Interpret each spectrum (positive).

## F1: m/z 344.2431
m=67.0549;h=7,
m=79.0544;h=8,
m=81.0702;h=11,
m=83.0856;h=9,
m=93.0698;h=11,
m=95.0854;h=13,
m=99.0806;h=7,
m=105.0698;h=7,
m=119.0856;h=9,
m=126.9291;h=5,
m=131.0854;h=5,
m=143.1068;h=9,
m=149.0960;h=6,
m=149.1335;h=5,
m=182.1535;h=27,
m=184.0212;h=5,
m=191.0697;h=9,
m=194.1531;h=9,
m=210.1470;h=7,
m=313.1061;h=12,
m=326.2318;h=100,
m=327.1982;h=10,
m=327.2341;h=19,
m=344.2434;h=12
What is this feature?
Ion C18H34NO5+, likely [M+H]+ of C18H33NO5; structure open. Retention 4.4 min.
Candidates for C18H33NO5 [M+H]+, with the chance of each: 0.12 O=C(CCCCO)CCCCCCCCC1=NC(CO)C(O)C1O; 0.04 13-hydroxy-12-nitrooctadec-9-enoic acid, CCCCCC(O)C(CC=CCCCCCCCC(=O)O)[N+](=O)[O-]; 0.84 not listed
Annotated peaks: 344.2434 = C18H34NO5+ precursor; 326.2318 = C18H32NO4+; 194.1531 = C12H20NO+; 182.1535 = C11H20NO+; 149.0960 = C10H13O+; 143.1068 = C8H15O2+; 131.0854 = C10H11+; 119.0856 = C9H11+; 105.0698 = C8H9+; 99.0806 = C6H11O+; 95.0854 = C7H11+; 93.0698 = C7H9+; 83.0856 = C6H11+; 81.0702 = C6H9+; 79.0544 = C6H7+; 67.0549 = C5H7+

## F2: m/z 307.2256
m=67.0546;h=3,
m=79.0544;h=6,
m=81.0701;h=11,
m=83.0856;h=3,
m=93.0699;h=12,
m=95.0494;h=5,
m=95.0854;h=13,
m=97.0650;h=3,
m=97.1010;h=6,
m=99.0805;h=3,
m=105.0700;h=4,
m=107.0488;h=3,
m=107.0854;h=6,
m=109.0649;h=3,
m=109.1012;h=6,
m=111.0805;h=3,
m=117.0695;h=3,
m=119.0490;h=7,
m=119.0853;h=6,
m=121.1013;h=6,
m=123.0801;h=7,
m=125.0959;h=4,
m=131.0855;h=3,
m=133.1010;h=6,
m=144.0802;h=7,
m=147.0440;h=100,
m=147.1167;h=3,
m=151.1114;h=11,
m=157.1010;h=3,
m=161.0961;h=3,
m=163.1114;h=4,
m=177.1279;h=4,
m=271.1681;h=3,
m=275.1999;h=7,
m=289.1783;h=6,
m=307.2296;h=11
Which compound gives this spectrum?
Composition C19H31O3+; not identified further. Retention 4.4 min.
Annotated peaks: 307.2296 = C19H31O3+ precursor; 275.1999 = C18H27O2+; 151.1114 = C10H15O+; 147.0440 = C9H7O2+; 133.1010 = C10H13+; 123.0801 = C8H11O+; 121.1013 = C9H13+; 119.0853 = C9H11+; 119.0490 = C8H7O+; 109.1012 = C8H13+; 107.0854 = C8H11+; 97.1010 = C7H13+; 95.0854 = C7H11+; 95.0494 = C6H7O+; 93.0699 = C7H9+; 81.0701 = C6H9+; 79.0544 = C6H7+

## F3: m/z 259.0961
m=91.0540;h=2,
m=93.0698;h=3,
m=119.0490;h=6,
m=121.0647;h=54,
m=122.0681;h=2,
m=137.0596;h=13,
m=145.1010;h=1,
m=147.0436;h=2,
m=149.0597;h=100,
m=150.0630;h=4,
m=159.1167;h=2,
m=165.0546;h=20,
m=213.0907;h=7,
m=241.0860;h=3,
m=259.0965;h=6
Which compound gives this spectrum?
Best structure, with high confidence: O-Desmethylangolensin, CC(C(=O)c1ccc(O)cc1O)c1ccc(O)cc1 (C15H14O4, [M+H]+). Likely class: Stilbenes. Retention 4.4 min.
Candidates for C15H14O4 [M+H]+, with the chance of each: 0.97 O-Desmethylangolensin, CC(C(=O)c1ccc(O)cc1O)c1ccc(O)cc1; 0.03 not listed
Annotated peaks: 259.0965 = C15H15O4+ precursor; 213.0907 = C14H13O2+; 165.0546 = C9H9O3+; 149.0597 = C9H9O2+; 137.0596 = C8H9O2+; 121.0647 = C8H9O+; 119.0490 = C8H7O+

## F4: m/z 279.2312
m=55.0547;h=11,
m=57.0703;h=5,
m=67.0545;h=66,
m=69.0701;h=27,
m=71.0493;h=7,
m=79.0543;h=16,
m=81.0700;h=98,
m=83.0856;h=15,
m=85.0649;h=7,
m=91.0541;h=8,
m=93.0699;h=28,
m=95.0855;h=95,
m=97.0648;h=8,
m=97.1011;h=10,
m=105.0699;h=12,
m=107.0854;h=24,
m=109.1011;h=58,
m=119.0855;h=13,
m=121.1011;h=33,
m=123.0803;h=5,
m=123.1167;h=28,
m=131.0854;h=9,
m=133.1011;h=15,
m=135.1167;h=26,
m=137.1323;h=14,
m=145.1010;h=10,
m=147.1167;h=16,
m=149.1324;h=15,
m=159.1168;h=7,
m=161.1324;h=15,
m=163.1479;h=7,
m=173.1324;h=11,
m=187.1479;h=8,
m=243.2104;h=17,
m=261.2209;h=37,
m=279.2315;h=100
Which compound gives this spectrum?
Composition C18H31O2+; not identified further. Likely class: Fatty Acyls. Retention 4.4 min.
Annotated peaks: 279.2315 = C18H31O2+ precursor; 261.2209 = C18H29O+; 243.2104 = C18H27+; 163.1479 = C12H19+; 161.1324 = C12H17+; 149.1324 = C11H17+; 147.1167 = C11H15+; 145.1010 = C11H13+; 137.1323 = C10H17+; 135.1167 = C10H15+; 133.1011 = C10H13+; 131.0854 = C10H11+; 123.1167 = C9H15+; 123.0803 = C8H11O+; 121.1011 = C9H13+; 119.0855 = C9H11+; 109.1011 = C8H13+; 107.0854 = C8H11+; 105.0699 = C8H9+; 97.1011 = C7H13+; 97.0648 = C6H9O+; 95.0855 = C7H11+; 93.0699 = C7H9+; 91.0541 = C7H7+; 85.0649 = C5H9O+; 83.0856 = C6H11+; 81.0700 = C6H9+; 79.0543 = C6H7+; 71.0493 = C4H7O+; 69.0701 = C5H9+; 67.0545 = C5H7+; 57.0703 = C4H9+; 55.0547 = C4H7+

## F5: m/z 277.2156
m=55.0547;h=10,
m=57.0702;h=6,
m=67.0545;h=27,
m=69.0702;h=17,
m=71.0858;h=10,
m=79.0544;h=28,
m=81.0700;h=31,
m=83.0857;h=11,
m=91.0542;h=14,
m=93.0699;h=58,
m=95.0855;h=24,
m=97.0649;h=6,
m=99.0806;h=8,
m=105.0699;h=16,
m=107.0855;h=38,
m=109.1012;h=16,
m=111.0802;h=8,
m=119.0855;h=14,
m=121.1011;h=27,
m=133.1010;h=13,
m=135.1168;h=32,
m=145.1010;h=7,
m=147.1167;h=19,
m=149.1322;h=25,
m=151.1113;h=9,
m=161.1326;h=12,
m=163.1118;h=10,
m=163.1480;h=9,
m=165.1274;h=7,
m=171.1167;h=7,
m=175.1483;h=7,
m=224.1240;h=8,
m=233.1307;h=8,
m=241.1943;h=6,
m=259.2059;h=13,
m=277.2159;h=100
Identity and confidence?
Composition C18H29O2+; not identified further. Retention 4.4 min.
Annotated peaks: 277.2159 = C18H29O2+ precursor; 259.2059 = C18H27O+; 241.1943 = C18H25+; 175.1483 = C13H19+; 165.1274 = C11H17O+; 163.1480 = C12H19+; 163.1118 = C11H15O+; 161.1326 = C12H17+; 151.1113 = C10H15O+; 149.1322 = C11H17+; 147.1167 = C11H15+; 145.1010 = C11H13+; 135.1168 = C10H15+; 133.1010 = C10H13+; 121.1011 = C9H13+; 119.0855 = C9H11+; 111.0802 = C7H11O+; 109.1012 = C8H13+; 107.0855 = C8H11+; 105.0699 = C8H9+; 99.0806 = C6H11O+; 97.0649 = C6H9O+; 95.0855 = C7H11+; 93.0699 = C7H9+; 91.0542 = C7H7+; 83.0857 = C6H11+; 81.0700 = C6H9+; 79.0544 = C6H7+; 71.0858 = C5H11+; 69.0702 = C5H9+; 67.0545 = C5H7+; 57.0702 = C4H9+; 55.0547 = C4H7+

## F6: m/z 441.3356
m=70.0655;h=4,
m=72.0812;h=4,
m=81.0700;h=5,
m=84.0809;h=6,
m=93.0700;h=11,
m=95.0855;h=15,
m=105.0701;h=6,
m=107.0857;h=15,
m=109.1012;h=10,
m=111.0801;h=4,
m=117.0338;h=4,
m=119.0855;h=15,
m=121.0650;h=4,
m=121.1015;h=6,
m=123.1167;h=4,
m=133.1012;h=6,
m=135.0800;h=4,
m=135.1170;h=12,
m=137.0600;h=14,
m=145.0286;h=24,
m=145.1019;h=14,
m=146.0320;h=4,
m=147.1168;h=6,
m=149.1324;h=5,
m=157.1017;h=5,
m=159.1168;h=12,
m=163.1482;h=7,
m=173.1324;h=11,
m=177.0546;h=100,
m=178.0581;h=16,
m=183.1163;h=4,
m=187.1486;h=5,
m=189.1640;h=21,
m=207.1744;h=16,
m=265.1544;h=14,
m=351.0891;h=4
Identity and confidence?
Composition C29H45O3+; not identified further. Retention 4.4 min.
Annotated peaks: 207.1744 = C14H23O+; 189.1640 = C14H21+; 187.1486 = C14H19+; 183.1163 = C14H15+; 177.0546 = C10H9O3+; 173.1324 = C13H17+; 163.1482 = C12H19+; 159.1168 = C12H15+; 157.1017 = C12H13+; 149.1324 = C11H17+; 147.1168 = C11H15+; 145.1019 = C11H13+; 145.0286 = C9H5O2+; 137.0600 = C8H9O2+; 135.1170 = C10H15+; 135.0800 = C9H11O+; 133.1012 = C10H13+; 123.1167 = C9H15+; 121.1015 = C9H13+; 119.0855 = C9H11+; 109.1012 = C8H13+; 107.0857 = C8H11+; 105.0701 = C8H9+; 95.0855 = C7H11+; 93.0700 = C7H9+; 81.0700 = C6H9+

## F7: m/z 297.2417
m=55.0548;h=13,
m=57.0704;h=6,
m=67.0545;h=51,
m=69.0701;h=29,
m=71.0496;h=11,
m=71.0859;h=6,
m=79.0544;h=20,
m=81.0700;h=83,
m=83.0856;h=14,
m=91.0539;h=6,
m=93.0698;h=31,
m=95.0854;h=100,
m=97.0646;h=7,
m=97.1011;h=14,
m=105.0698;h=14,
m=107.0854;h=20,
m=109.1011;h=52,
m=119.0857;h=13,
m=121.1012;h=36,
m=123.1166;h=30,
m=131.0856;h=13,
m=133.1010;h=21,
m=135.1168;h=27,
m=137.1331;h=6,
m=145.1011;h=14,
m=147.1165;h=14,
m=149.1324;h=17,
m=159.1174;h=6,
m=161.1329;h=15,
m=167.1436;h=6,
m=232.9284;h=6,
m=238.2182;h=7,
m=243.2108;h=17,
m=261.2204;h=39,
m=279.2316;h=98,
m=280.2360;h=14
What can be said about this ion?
Composition C18H33O3+; not identified further. Retention 4.4 min.
Annotated peaks: 279.2316 = C18H31O2+; 261.2204 = C18H29O+; 243.2108 = C18H27+; 167.1436 = C11H19O+; 161.1329 = C12H17+; 159.1174 = C12H15+; 149.1324 = C11H17+; 147.1165 = C11H15+; 145.1011 = C11H13+; 137.1331 = C10H17+; 135.1168 = C10H15+; 133.1010 = C10H13+; 131.0856 = C10H11+; 123.1166 = C9H15+; 121.1012 = C9H13+; 119.0857 = C9H11+; 109.1011 = C8H13+; 107.0854 = C8H11+; 105.0698 = C8H9+; 97.1011 = C7H13+; 97.0646 = C6H9O+; 95.0854 = C7H11+; 93.0698 = C7H9+; 91.0539 = C7H7+; 83.0856 = C6H11+; 81.0700 = C6H9+; 79.0544 = C6H7+; 71.0859 = C5H11+; 71.0496 = C4H7O+; 69.0701 = C5H9+; 67.0545 = C5H7+; 57.0704 = C4H9+; 55.0548 = C4H7+

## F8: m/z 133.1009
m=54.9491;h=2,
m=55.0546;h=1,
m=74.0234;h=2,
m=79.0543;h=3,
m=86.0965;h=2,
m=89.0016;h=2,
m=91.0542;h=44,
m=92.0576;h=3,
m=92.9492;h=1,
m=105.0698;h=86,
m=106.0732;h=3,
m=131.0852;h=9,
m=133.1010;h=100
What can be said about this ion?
Composition C10H13+; not identified further. Retention 4.5 min.
Annotated peaks: 133.1010 = C10H13+ precursor; 105.0698 = C8H9+; 91.0542 = C7H7+

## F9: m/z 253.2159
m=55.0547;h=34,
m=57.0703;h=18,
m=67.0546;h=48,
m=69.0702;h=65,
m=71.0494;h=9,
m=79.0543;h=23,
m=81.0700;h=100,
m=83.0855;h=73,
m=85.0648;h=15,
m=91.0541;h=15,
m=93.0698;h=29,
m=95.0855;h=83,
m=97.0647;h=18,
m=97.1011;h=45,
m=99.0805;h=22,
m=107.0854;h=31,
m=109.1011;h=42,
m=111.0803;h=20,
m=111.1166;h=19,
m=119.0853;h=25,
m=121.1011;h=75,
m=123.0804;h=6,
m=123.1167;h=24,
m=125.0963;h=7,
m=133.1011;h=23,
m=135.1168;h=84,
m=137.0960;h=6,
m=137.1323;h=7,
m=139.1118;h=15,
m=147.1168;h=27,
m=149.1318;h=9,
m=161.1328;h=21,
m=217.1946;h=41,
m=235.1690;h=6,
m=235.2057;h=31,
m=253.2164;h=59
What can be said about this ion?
Composition C16H29O2+; not identified further. Retention 4.6 min.
Annotated peaks: 253.2164 = C16H29O2+ precursor; 235.2057 = C16H27O+; 217.1946 = C16H25+; 149.1318 = C11H17+; 139.1118 = C9H15O+; 137.1323 = C10H17+; 137.0960 = C9H13O+; 135.1168 = C10H15+; 133.1011 = C10H13+; 125.0963 = C8H13O+; 123.1167 = C9H15+; 123.0804 = C8H11O+; 121.1011 = C9H13+; 119.0853 = C9H11+; 111.1166 = C8H15+; 111.0803 = C7H11O+; 109.1011 = C8H13+; 107.0854 = C8H11+; 99.0805 = C6H11O+; 97.1011 = C7H13+; 97.0647 = C6H9O+; 95.0855 = C7H11+; 93.0698 = C7H9+; 91.0541 = C7H7+; 85.0648 = C5H9O+; 83.0855 = C6H11+; 81.0700 = C6H9+; 79.0543 = C6H7+; 71.0494 = C4H7O+; 69.0702 = C5H9+; 67.0546 = C5H7+; 57.0703 = C4H9+; 55.0547 = C4H7+

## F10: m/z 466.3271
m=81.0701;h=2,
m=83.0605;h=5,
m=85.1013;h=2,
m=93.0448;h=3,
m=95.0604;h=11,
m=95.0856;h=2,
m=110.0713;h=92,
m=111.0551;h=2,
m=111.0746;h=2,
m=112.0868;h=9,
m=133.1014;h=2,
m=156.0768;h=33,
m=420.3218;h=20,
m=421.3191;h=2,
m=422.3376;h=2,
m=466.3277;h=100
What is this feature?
Composition C25H44N3O5+; not identified further. Retention 4.5 min.
Annotated peaks: 466.3277 = C25H44N3O5+ precursor; 420.3218 = C24H42N3O3+; 156.0768 = C6H10N3O2+; 112.0868 = C5H10N3+; 110.0713 = C5H8N3+; 95.0604 = C5H7N2+; 83.0605 = C4H7N2+

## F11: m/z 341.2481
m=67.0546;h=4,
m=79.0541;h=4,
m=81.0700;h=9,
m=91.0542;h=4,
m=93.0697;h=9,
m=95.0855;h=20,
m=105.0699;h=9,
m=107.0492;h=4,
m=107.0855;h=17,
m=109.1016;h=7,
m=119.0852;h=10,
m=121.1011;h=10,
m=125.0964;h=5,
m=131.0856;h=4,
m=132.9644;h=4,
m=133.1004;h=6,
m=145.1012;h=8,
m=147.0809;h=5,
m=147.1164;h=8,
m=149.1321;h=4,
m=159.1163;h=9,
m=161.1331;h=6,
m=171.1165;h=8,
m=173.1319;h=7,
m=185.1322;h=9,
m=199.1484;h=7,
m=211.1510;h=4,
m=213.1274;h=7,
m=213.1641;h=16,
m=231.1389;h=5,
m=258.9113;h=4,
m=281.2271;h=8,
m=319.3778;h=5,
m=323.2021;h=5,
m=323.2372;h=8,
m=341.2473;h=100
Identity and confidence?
Composition C23H33O2+; not identified further. Retention 4.6 min.
Annotated peaks: 341.2473 = C23H33O2+ precursor; 323.2372 = C23H31O+; 281.2271 = C21H29+; 213.1641 = C16H21+; 213.1274 = C15H17O+; 199.1484 = C15H19+; 185.1322 = C14H17+; 173.1319 = C13H17+; 171.1165 = C13H15+; 161.1331 = C12H17+; 159.1163 = C12H15+; 149.1321 = C11H17+; 147.1164 = C11H15+; 147.0809 = C10H11O+; 145.1012 = C11H13+; 133.1004 = C10H13+; 131.0856 = C10H11+; 125.0964 = C8H13O+; 121.1011 = C9H13+; 119.0852 = C9H11+; 109.1016 = C8H13+; 107.0855 = C8H11+; 107.0492 = C7H7O+; 105.0699 = C8H9+; 95.0855 = C7H11+; 93.0697 = C7H9+; 91.0542 = C7H7+; 81.0700 = C6H9+; 79.0541 = C6H7+; 67.0546 = C5H7+

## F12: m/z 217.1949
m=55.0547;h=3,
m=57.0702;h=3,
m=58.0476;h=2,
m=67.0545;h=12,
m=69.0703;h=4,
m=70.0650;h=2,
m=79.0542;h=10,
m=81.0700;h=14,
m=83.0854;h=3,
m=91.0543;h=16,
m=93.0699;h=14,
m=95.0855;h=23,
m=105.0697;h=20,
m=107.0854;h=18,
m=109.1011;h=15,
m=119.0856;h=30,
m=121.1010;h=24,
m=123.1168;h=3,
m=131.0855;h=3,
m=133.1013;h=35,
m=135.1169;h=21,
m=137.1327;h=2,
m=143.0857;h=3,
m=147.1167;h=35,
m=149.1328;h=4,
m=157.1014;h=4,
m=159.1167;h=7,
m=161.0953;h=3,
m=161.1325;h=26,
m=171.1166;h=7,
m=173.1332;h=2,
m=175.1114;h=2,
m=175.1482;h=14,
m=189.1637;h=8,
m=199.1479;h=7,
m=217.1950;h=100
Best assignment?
Composition C16H25+; not identified further. Retention 4.6 min.
Annotated peaks: 217.1950 = C16H25+ precursor; 189.1637 = C14H21+; 175.1482 = C13H19+; 173.1332 = C13H17+; 161.1325 = C12H17+; 159.1167 = C12H15+; 149.1328 = C11H17+; 147.1167 = C11H15+; 137.1327 = C10H17+; 135.1169 = C10H15+; 133.1013 = C10H13+; 131.0855 = C10H11+; 123.1168 = C9H15+; 121.1010 = C9H13+; 119.0856 = C9H11+; 109.1011 = C8H13+; 107.0854 = C8H11+; 105.0697 = C8H9+; 95.0855 = C7H11+; 93.0699 = C7H9+; 91.0543 = C7H7+; 83.0854 = C6H11+; 81.0700 = C6H9+; 79.0542 = C6H7+; 69.0703 = C5H9+; 67.0545 = C5H7+; 57.0702 = C4H9+; 55.0547 = C4H7+

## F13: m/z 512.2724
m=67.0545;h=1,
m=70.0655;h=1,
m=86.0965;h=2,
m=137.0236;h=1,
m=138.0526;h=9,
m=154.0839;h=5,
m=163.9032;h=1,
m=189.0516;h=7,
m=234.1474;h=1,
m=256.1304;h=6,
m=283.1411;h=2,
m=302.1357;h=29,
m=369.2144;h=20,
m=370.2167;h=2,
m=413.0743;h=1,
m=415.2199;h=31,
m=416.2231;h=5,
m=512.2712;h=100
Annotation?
Ion C26H39N3NaO6+, likely [M+Na]+ of C26H39N3O6; structure open. Likely class: Carboxylic acids and derivatives. Retention 4.5 min.
Annotated peaks: 512.2712 = C26H39N3NaO6+ precursor; 415.2199 = C21H32N2NaO5+; 369.2144 = C20H30N2NaO3+; 283.1411 = C15H20N2NaO2+; 256.1304 = C14H19NNaO2+; 189.0516 = C9H10NaO3+; 154.0839 = C6H13NNaO2+; 138.0526 = C5H9NNaO2+; 86.0965 = C5H12N+; 70.0655 = C4H8N+

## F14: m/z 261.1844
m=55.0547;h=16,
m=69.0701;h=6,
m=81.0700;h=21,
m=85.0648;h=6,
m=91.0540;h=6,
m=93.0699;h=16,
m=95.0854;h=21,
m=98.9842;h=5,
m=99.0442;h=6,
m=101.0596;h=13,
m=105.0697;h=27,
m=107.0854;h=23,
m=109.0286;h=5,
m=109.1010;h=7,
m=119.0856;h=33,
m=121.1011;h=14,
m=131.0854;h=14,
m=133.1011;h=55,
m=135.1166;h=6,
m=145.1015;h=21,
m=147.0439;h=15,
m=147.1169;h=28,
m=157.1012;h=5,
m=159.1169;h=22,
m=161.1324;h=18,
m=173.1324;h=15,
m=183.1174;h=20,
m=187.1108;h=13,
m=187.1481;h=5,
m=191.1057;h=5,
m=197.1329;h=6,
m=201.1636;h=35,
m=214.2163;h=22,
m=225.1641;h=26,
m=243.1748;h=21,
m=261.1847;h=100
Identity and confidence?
Composition C17H25O2+; not identified further. Retention 4.4 min.
Annotated peaks: 261.1847 = C17H25O2+ precursor; 243.1748 = C17H23O+; 225.1641 = C17H21+; 201.1636 = C15H21+; 197.1329 = C15H17+; 191.1057 = C12H15O2+; 187.1481 = C14H19+; 187.1108 = C13H15O+; 183.1174 = C14H15+; 173.1324 = C13H17+; 161.1324 = C12H17+; 159.1169 = C12H15+; 157.1012 = C12H13+; 147.1169 = C11H15+; 147.0439 = C9H7O2+; 145.1015 = C11H13+; 135.1166 = C10H15+; 133.1011 = C10H13+; 131.0854 = C10H11+; 121.1011 = C9H13+; 119.0856 = C9H11+; 109.1010 = C8H13+; 109.0286 = C6H5O2+; 107.0854 = C8H11+; 105.0697 = C8H9+; 101.0596 = C5H9O2+; 99.0442 = C5H7O2+; 95.0854 = C7H11+; 93.0699 = C7H9+; 91.0540 = C7H7+; 85.0648 = C5H9O+; 81.0700 = C6H9+; 69.0701 = C5H9+; 55.0547 = C4H7+

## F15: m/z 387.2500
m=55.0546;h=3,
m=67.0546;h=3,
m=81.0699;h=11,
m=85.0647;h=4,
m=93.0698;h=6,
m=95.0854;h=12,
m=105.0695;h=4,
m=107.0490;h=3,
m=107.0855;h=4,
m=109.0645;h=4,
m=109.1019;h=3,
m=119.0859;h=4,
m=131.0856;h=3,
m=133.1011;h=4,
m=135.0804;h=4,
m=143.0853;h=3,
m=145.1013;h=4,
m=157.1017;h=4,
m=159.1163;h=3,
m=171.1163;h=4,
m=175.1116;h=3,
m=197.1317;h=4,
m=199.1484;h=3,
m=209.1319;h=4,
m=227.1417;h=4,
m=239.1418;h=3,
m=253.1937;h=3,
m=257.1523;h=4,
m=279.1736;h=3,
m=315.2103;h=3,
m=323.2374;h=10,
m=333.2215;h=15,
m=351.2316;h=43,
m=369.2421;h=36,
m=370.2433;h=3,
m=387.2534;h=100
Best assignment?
Composition C24H35O4+; not identified further. Likely class: Steroids and steroid derivatives. Retention 4.5 min.
Candidates, with the chance of each: 0.20 12alpha-hydroxy-3-oxochola-4,6-dien-24-oate, CC(CCC(=O)O)C1CCC2C3C=CC4=CC(=O)CCC4(C)C3CC(O)C12C as [M+H]+; 0.06 3alpha,12alpha-Dihydroxy-6-oxo-5beta-chol-7-en-24-oic Acid, CC(CCC(=O)O)C1CCC2C3=CC(=O)C4CC(O)CCC4(C)C3CC(O)C21C as [M+H-H2O]+; 0.74 not listed
Annotated peaks: 387.2534 = C24H35O4+ precursor; 369.2421 = C24H33O3+; 351.2316 = C24H31O2+; 333.2215 = C24H29O+; 323.2374 = C23H31O+; 315.2103 = C24H27+; 239.1418 = C17H19O+; 209.1319 = C16H17+; 199.1484 = C15H19+; 197.1317 = C15H17+; 175.1116 = C12H15O+; 171.1163 = C13H15+; 159.1163 = C12H15+; 157.1017 = C12H13+; 145.1013 = C11H13+; 143.0853 = C11H11+; 135.0804 = C9H11O+; 133.1011 = C10H13+; 131.0856 = C10H11+; 119.0859 = C9H11+; 109.1019 = C8H13+; 109.0645 = C7H9O+; 107.0855 = C8H11+; 107.0490 = C7H7O+; 105.0695 = C8H9+; 95.0854 = C7H11+; 93.0698 = C7H9+; 85.0647 = C5H9O+; 81.0699 = C6H9+; 67.0546 = C5H7+; 55.0546 = C4H7+

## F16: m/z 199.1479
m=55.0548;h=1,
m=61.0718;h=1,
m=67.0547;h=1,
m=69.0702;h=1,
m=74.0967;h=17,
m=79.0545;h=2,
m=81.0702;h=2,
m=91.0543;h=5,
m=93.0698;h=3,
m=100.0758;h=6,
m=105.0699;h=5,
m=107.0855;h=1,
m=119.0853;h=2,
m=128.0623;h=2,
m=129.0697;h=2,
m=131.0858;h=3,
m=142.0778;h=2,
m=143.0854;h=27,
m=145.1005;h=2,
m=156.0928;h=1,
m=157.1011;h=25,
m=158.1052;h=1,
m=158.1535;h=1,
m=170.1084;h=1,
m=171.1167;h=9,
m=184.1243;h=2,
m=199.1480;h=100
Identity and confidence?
Composition C15H19+; not identified further. Retention 4.5 min.
Annotated peaks: 199.1480 = C15H19+ precursor; 171.1167 = C13H15+; 157.1011 = C12H13+; 145.1005 = C11H13+; 143.0854 = C11H11+; 131.0858 = C10H11+; 129.0697 = C10H9+; 119.0853 = C9H11+; 107.0855 = C8H11+; 105.0699 = C8H9+; 93.0698 = C7H9+; 91.0543 = C7H7+; 81.0702 = C6H9+; 79.0545 = C6H7+; 69.0702 = C5H9+; 67.0547 = C5H7+; 55.0548 = C4H7+

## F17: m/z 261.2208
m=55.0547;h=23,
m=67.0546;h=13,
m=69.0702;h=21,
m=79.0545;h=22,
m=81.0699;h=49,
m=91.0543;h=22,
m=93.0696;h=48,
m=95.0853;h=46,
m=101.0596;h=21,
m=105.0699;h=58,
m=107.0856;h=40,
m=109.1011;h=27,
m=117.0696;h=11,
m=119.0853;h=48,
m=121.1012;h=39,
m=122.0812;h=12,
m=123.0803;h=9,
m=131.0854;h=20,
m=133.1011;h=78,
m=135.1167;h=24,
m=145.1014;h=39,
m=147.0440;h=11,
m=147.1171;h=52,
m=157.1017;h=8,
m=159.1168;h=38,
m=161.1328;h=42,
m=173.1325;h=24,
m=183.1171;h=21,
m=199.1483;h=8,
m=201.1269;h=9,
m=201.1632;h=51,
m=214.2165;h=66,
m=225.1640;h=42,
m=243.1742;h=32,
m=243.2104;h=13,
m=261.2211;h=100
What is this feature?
Composition C18H29O+; not identified further. Retention 4.4 min.
Annotated peaks: 261.2211 = C18H29O+ precursor; 243.2104 = C18H27+; 201.1632 = C15H21+; 199.1483 = C15H19+; 173.1325 = C13H17+; 161.1328 = C12H17+; 159.1168 = C12H15+; 147.1171 = C11H15+; 145.1014 = C11H13+; 135.1167 = C10H15+; 133.1011 = C10H13+; 131.0854 = C10H11+; 123.0803 = C8H11O+; 121.1012 = C9H13+; 119.0853 = C9H11+; 117.0696 = C9H9+; 109.1011 = C8H13+; 107.0856 = C8H11+; 105.0699 = C8H9+; 95.0853 = C7H11+; 93.0696 = C7H9+; 91.0543 = C7H7+; 81.0699 = C6H9+; 79.0545 = C6H7+; 69.0702 = C5H9+; 67.0546 = C5H7+; 55.0547 = C4H7+

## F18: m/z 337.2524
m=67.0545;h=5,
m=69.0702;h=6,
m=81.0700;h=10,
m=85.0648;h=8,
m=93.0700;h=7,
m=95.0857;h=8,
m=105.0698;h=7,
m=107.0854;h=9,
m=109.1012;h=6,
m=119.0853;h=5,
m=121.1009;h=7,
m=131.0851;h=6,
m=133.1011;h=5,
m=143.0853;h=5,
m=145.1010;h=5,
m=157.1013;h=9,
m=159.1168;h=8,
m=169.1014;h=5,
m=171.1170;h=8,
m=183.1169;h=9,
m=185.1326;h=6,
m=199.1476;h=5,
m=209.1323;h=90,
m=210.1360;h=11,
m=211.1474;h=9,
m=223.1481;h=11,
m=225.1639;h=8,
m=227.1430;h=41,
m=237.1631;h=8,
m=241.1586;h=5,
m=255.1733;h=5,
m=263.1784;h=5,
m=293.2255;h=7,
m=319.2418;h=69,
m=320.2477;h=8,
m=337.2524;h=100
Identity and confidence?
Tentative composition C24H33O+. Retention 4.4 min.
Annotated peaks: 337.2524 = C24H33O+ precursor; 319.2418 = C24H31+; 293.2255 = C22H29+; 263.1784 = C20H23+; 255.1733 = C18H23O+; 241.1586 = C17H21O+; 237.1631 = C18H21+; 227.1430 = C16H19O+; 225.1639 = C17H21+; 223.1481 = C17H19+; 211.1474 = C16H19+; 209.1323 = C16H17+; 199.1476 = C15H19+; 185.1326 = C14H17+; 183.1169 = C14H15+; 171.1170 = C13H15+; 169.1014 = C13H13+; 159.1168 = C12H15+; 157.1013 = C12H13+; 145.1010 = C11H13+; 143.0853 = C11H11+; 133.1011 = C10H13+; 131.0851 = C10H11+; 121.1009 = C9H13+; 119.0853 = C9H11+; 109.1012 = C8H13+; 107.0854 = C8H11+; 105.0698 = C8H9+; 95.0857 = C7H11+; 93.0700 = C7H9+; 85.0648 = C5H9O+; 81.0700 = C6H9+; 69.0702 = C5H9+; 67.0545 = C5H7+

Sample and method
Sample origin: Mus musculus
Instrument: Q Exactive
Study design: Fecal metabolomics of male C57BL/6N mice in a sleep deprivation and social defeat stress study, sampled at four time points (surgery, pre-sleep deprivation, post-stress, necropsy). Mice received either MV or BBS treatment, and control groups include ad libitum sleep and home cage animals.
Latitude and longitude as deposited: 42.06 N, 87.67 W
Strain: C57BL/6N
Extract: methanol-water (1:1)
Sleep: ad libitum
Method: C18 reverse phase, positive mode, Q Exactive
Time: pre sleep deprivation
Material: stool
Treatment: MV
Title: ONR Primary - Stool
Tags: sleep, GNPS, ONR, Stool, Metabolomics
Repository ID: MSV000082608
